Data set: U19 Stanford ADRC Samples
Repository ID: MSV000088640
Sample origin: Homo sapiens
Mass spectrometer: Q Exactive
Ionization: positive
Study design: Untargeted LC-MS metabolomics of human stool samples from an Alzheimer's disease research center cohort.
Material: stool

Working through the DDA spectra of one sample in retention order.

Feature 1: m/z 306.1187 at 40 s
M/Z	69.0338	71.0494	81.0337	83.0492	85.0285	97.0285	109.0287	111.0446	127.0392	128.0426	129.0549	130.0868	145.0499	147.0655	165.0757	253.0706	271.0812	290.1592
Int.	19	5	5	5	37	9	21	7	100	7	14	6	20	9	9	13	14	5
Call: Ion formula C12H20NO8+; adduct and structure open. Likely class: Organooxygen compounds. Estimated probability 1.00.
Peaks:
69.0338 C4H5O+
71.0494 C4H7O+
81.0337 C5H5O+
83.0492 C5H7O+
85.0285 C4H5O2+
97.0285 C5H5O2+
109.0287 C6H5O2+
111.0446 C6H7O2+
127.0392 C6H7O3+
129.0549 C6H9O3+
145.0499 C6H9O4+
147.0655 C6H11O4+
165.0757 C6H13O5+
253.0706 C12H13O6+ (2 H2O + NH3 lost)
271.0812 C12H15O7+ (H2O + NH3 lost)

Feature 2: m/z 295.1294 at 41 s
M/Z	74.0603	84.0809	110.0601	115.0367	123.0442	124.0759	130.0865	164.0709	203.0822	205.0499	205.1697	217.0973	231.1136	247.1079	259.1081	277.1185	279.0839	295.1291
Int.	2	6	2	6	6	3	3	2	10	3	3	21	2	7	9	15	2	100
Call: C14H19N2O5+; most likely C14H18N2O5 as [M+H]+. No structure assigned. Estimated probability 0.82.
Peaks:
74.0603 C3H8NO+
84.0809 C5H10N+
110.0601 C6H8NO+
123.0442 C7H7O2+
124.0759 C7H10NO+
130.0865 C6H12NO2+
164.0709 C9H10NO2+
203.0822 C11H11N2O2+ (C3H8O3 lost)
205.0499 C11H9O4+ (C3H10N2O lost)
217.0973 C12H13N2O2+ (C2H6O3 lost)
231.1136 C13H15N2O2+ (CH2O2 + H2O lost)
247.1079 C13H15N2O3+ (CH4O2 lost)
259.1081 C14H15N2O3+ (2 H2O lost)
277.1185 C14H17N2O4+ (H2O lost)
295.1291 C14H19N2O5+ (precursor)

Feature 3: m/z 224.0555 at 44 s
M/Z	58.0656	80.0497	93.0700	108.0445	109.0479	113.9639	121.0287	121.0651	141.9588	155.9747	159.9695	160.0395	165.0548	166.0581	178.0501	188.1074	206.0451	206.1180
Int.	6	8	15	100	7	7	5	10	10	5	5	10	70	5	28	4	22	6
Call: Ion formula C10H10NO5+; adduct and structure open. Estimated probability 0.98.
Possible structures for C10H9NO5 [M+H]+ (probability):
O=Cc1ccc2n1C(CC(=O)O)C(=O)OC2 (in silico): 10%
O=C1C=CC(=NC(CC(=O)O)C(=O)O)C=C1 (in silico): 3%
not listed: 87%
Peaks:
80.0497 C5H6N+
93.0700 C7H9+
108.0445 C6H6NO+
121.0287 C7H5O2+
121.0651 C8H9O+
160.0395 C9H6NO2+ (CH2O2 + H2O lost)
165.0548 C9H9O3+ (CHNO2 lost)
178.0501 C9H8NO3+ (CH2O2 lost)
206.0451 C10H8NO4+ (H2O lost)

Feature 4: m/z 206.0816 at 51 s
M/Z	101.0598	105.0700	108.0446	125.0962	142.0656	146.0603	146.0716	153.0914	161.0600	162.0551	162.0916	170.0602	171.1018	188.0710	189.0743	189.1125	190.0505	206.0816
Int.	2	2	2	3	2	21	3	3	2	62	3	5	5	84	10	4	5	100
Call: Ion formula C11H12NO3+; adduct and structure open. Estimated probability 1.00.
Possible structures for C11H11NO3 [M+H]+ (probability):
Indolelactic acid, O=C(O)C(O)Cc1c[nH]c2ccccc12: 16%
3-(5-hydroxy-1H-indol-3-yl)propanoic acid, O=C(O)CCc1c[nH]c2ccc(O)cc12: 6%
not listed: 78%
Peaks:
146.0603 C9H8NO+ (C2H4O2 lost)
162.0551 C9H8NO2+ (C2H4O lost)
170.0602 C11H8NO+ (2 H2O lost)
188.0710 C11H10NO2+ (H2O lost)
190.0505 C10H8NO3+ (CH4 lost)
206.0816 C11H12NO3+ (precursor)

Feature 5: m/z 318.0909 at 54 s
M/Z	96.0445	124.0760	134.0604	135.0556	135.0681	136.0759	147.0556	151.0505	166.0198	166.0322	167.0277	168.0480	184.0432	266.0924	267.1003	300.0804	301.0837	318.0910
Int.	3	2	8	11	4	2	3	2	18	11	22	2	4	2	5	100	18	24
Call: C15H16N3O3S+; most likely C15H15N3O3S as [M+H]+. No structure assigned. Likely class: Benzimidazoles. Estimated probability 0.86.
Possible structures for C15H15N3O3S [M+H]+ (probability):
Cc1c(CSc2nc3ccc(O)cc3[nH]2)[nH]cc(CO)c1=O (in silico): 10%
not listed: 90%
Peaks:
134.0604 C8H8NO+
135.0556 C7H7N2O+
166.0198 C7H6N2OS+•
166.0322 C8H8NOS+
167.0277 C7H7N2OS+
300.0804 C15H14N3O2S+ (H2O lost)
318.0910 C15H16N3O3S+ (precursor)

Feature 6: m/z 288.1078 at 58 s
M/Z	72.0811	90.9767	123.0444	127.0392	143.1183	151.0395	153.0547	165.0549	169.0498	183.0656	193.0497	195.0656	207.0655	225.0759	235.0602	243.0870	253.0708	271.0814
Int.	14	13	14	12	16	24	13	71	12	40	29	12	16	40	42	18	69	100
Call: Ion formula C12H18NO7+; adduct and structure open. Estimated probability 0.99.
Peaks:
123.0444 C7H7O2+
127.0392 C6H7O3+
151.0395 C8H7O3+
153.0547 C8H9O3+
165.0549 C9H9O3+
169.0498 C8H9O4+
183.0656 C9H11O4+
193.0497 C10H9O4+ (C2H9NO3 lost)
195.0656 C10H11O4+ (C2H7NO3 lost)
207.0655 C11H11O4+ (CH7NO3 lost)
225.0759 C11H13O5+ (CH5NO2 lost)
235.0602 C12H11O5+ (2 H2O + NH3 lost)
243.0870 C11H15O6+ (CH3NO lost)
253.0708 C12H13O6+ (H2O + NH3 lost)
271.0814 C12H15O7+ (NH3 lost)

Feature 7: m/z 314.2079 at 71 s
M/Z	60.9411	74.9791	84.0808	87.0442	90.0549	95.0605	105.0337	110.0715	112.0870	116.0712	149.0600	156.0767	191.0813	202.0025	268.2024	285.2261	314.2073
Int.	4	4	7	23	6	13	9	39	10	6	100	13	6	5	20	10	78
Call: Tentative composition C15H28N3O4+. Estimated probability 0.50.
Peaks:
84.0808 C5H10N+
87.0442 C4H7O2+
90.0549 C3H8NO2+
95.0605 C5H7N2+
105.0337 C7H5O+
110.0715 C5H8N3+
112.0870 C5H10N3+
116.0712 C5H10NO2+
149.0600 C9H9O2+
156.0767 C6H10N3O2+
268.2024 C14H26N3O2+ (CH2O2 lost)
314.2073 C15H28N3O4+ (precursor)

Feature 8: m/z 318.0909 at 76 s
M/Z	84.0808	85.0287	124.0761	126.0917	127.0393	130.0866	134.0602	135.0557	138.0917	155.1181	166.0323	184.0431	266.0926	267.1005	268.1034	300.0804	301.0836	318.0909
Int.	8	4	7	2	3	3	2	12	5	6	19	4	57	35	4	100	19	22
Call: Ion C15H16N3O3S+; neutral C15H15N3O3S, RDBE 10; structure open.
Peaks:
84.0808 C5H10N+
124.0761 C7H10NO+
135.0557 C7H7N2O+
138.0917 C8H12NO+
166.0323 C8H8NOS+
184.0431 C8H10NO2S+
266.0926 C15H12N3O2+ (H4OS lost)
267.1005 C15H13N3O2+•
300.0804 C15H14N3O2S+ (H2O lost)
318.0909 C15H16N3O3S+ (precursor)
